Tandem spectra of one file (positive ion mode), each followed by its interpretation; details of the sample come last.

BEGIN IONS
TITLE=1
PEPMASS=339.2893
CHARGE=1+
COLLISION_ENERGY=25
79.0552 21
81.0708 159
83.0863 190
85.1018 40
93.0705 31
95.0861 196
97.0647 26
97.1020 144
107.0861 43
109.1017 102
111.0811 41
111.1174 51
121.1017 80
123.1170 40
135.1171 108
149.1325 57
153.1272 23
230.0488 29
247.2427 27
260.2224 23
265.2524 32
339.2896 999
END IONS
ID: Composition C21H39O3+; not identified further. Likely class: Glycerolipids. Possibly formed in the source. Eluted at 494 s.
Fragment ions: 339.2896 precursor | 247.2427 C18H31+ (C3H8O3 lost) | 153.1272 C10H17O+ | 149.1325 C11H17+ | 135.1171 C10H15+ | 123.1170 C9H15+ | 121.1017 C9H13+ | 111.1174 C8H15+ | 111.0811 C7H11O+ | 109.1017 C8H13+ | 107.0861 C8H11+ | 97.1020 C7H13+ | 97.0647 C6H9O+ | 95.0861 C7H11+ | 93.0705 C7H9+ | 85.1018 C6H13+ | 83.0863 C6H11+ | 81.0708 C6H9+ | 79.0552 C6H7+

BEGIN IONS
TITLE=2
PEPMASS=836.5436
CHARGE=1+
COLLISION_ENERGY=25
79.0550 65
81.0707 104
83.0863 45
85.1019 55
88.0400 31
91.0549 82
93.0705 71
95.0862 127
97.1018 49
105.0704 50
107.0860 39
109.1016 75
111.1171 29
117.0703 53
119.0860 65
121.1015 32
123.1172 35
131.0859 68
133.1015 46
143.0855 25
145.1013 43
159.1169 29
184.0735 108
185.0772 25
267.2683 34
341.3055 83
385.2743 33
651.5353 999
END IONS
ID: phosphatidylserine; PS 40:6; C46H78NO10P; [M+H]+. Eluted at 495 s.
Fragment ions: 145.1013 C11H13+ | 133.1015 C10H13+ | 131.0859 C10H11+ | 119.0860 C9H11+ | 117.0703 C9H9+ | 109.1016 C8H13+ | 105.0704 C8H9+ | 97.1018 C7H13+ | 95.0862 C7H11+ | 93.0705 C7H9+ | 91.0549 C7H7+ | 85.1019 C6H13+ | 83.0863 C6H11+ | 81.0707 C6H9+ | 79.0550 C6H7+

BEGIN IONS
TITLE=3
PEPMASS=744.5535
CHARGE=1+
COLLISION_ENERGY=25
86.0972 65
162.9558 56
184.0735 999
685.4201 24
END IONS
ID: Composition C41H79NO8P+; not identified further. Likely class: Glycerophospholipids. Eluted at 496 s.
Fragment ions: 184.0735 C5H15NO4P+ | 86.0972 C5H12N+

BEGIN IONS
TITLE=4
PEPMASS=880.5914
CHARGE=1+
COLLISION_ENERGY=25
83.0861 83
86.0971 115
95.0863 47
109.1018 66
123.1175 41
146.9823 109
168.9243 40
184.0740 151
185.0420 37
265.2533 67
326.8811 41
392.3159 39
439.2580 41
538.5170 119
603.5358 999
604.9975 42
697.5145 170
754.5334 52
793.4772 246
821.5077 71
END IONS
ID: Ion C45H87NO13P+, likely [M+NH4]+ of C45H83O13P; structure open. Likely class: Glycerophospholipids. Eluted at 497 s.
Fragment ions: 603.5358 C39H71O4+ | 265.2533 C18H33O+ | 184.0740 C5H15NO4P+ | 123.1175 C9H15+ | 109.1018 C8H13+ | 95.0863 C7H11+ | 83.0861 C6H11+

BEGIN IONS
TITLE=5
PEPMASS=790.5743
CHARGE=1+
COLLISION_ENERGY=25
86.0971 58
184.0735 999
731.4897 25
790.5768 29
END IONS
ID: ether phosphatidylcholine; PC O-38:7; C46H80NO7P; [M+H]+. Eluted at 497 s.
Fragment ions: 790.5768 precursor | 184.0735 C5H15NO4P+ | 86.0971 C5H12N+

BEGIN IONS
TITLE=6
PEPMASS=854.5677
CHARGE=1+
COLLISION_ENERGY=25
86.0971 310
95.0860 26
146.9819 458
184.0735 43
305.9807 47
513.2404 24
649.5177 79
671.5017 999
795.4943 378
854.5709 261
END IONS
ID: Ion C48H82NNaO8P+, likely [M+Na]+ of C48H82NO8P; structure open. Likely class: Glycerophospholipids. Eluted at 498 s.
Fragment ions: 854.5709 precursor | 671.5017 C36H73NaO7P+ | 146.9819 C2H5NaO4P+ | 86.0971 C5H12N+

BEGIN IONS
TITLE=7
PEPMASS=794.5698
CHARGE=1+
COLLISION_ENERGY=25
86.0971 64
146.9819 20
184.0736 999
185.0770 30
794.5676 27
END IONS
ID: Ion C45H81NO8P+, likely [M+H]+ of C45H80NO8P; structure open. Likely class: Glycerophospholipids. Eluted at 498 s.
Fragment ions: 794.5676 precursor | 184.0736 C5H15NO4P+ | 86.0971 C5H12N+

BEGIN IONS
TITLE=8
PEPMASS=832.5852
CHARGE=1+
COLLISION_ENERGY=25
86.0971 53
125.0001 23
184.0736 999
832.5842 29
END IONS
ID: Ion C48H83NO8P+, likely [M+H]+ of C48H82NO8P; structure open. Likely class: Glycerophospholipids. Eluted at 499 s.
Fragment ions: 832.5842 precursor | 184.0736 C5H15NO4P+ | 86.0971 C5H12N+

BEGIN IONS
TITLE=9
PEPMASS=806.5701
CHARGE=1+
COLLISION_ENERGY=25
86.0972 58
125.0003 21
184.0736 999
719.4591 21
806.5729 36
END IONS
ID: Lipid: PC 38:6 (C46H80NO8P, [M+H]+). Eluted at 499 s.
Fragment ions: 806.5729 precursor | 184.0736 C5H15NO4P+ | 86.0972 C5H12N+

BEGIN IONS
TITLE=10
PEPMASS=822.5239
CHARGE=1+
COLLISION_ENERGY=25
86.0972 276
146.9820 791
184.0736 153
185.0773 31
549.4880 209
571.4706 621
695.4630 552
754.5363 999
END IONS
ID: Unassigned. Eluted at 500 s.

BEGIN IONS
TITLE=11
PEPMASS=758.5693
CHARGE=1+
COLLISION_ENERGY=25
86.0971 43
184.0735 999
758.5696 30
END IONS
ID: [M+H]+ of PC 34:2, C42H80NO8P. Eluted at 501 s.
Fragment ions: 758.5696 precursor | 184.0735 C5H15NO4P+ | 86.0971 C5H12N+

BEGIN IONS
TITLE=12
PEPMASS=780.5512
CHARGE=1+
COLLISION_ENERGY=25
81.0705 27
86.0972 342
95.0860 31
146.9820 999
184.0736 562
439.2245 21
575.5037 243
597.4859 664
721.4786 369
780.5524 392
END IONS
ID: Ion C42H80NNaO8P+, likely [M+Na]+ of C42H80NO8P; structure open. Likely class: Glycerophospholipids. Eluted at 501 s.
Fragment ions: 780.5524 precursor | 575.5037 C35H68NaO4+ | 146.9820 C2H5NaO4P+ | 86.0972 C5H12N+

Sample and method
Species: Homo sapiens
MS platform: Thermo Q Exactive Orbitrap
Sample: genotype: STBD1 knockdown (shSTBD1); material: renal cancer cells; method: positive ion mode; strain: RCC4; medium: DMEM with 10% fetal bovine serum; extract: methanol-chloroform lipid extraction
Study: Targeted Lipidomic Profiling of STBD1 Knockdown in Clear Cell Renal Carcinoma Cells
Repository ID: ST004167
